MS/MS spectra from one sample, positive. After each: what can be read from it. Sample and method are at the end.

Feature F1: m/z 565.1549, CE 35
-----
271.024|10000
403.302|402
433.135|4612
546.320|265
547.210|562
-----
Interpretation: Ion formula C26H29O14+; adduct and structure open. RT = 3892 s.
Structure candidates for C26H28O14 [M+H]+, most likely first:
Schaftoside, O=c1cc(-c2ccc(O)cc2)oc2c(C3OCC(O)C(O)C3O)c(O)c(C3OC(CO)C(O)C(O)C3O)c(O)c12: 15%
Apiin, O=c1cc(-c2ccc(O)cc2)oc2cc(OC3OC(CO)C(O)C(O)C3OC3OCC(O)(CO)C3O)cc(O)c12: 6%
Isoschaftoside, O=c1cc(-c2ccc(O)cc2)oc2c(C3OC(CO)C(O)C(O)C3O)c(O)c(C3OCC(O)C(O)C3O)c(O)c12: 3%
something else: 76%
Peak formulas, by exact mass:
433.135 C18H25O12+ (C8H4O2 lost)

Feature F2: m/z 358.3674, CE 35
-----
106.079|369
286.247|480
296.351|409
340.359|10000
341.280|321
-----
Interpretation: Ion formula C22H48NO2+; adduct and structure open. RT = 4181 s.
Peak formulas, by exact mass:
340.359 C22H46NO+ (H2O lost)

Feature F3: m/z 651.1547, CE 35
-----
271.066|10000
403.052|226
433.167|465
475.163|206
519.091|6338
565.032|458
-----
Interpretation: Ion C29H31O17+; neutral C29H30O17, RDBE 15; structure open. RT = 3963 s.
Peak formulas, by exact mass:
519.091 C27H19O11+ (C2H12O6 lost)
433.167 C26H25O6+
271.066 C8H15O10+

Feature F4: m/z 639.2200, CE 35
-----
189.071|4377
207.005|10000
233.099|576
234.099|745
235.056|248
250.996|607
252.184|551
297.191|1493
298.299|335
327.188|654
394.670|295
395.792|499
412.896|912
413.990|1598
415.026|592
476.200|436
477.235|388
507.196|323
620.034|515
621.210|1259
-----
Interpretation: C27H33F2N6O10+ fits the precursor and fragments; [M+H]+ of C27H32F2N6O10. Structure not assigned. RT = 2051 s.
Peak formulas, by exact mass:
621.210 C27H31F2N6O9+ (H2O lost)
415.026 C12H8FN6O10+
252.184 C9H23FN5O2+

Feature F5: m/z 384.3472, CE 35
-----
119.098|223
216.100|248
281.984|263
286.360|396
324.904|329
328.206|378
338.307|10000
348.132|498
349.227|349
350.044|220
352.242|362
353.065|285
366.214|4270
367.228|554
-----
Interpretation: Ion formula C23H46NO3+; adduct and structure open. RT = 5367 s.
Peak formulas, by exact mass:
338.307 C21H40NO2+ (C2H6O lost)

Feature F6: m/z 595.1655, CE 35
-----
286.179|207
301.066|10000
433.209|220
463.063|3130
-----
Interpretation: Ion formula C27H31O15+; adduct and structure open. RT = 2779 s

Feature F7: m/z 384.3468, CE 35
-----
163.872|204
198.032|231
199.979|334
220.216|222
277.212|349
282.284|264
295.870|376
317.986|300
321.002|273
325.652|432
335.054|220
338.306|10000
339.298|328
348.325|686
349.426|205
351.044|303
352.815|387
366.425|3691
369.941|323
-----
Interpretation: Ion formula C23H46NO3+; adduct and structure open. RT = 5330 s.
Peak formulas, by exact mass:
348.325 C23H42NO+ (2 H2O lost)
338.306 C21H40NO2+ (C2H6O lost)

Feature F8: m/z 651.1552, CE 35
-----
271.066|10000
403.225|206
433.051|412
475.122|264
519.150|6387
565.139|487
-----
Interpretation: Ion C29H31O17+; neutral C29H30O17, RDBE 15; structure open. RT = 4929 s.
Peak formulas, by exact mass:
519.150 C25H27O12+ (C4H4O5 lost)
271.066 C8H15O10+

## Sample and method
Listed for the study as a whole: Petroselinum crispum, blank sample
Mass spectrometer: LTQ-FT (Thermo Fisher Scientific)
Sample metadata: organism: Petroselinum crispum; tissue: shoot; treatment: greenhouse grown, 15N labeled; cultivar: Paramount
Title: LC-MS analysis of parsley
Repository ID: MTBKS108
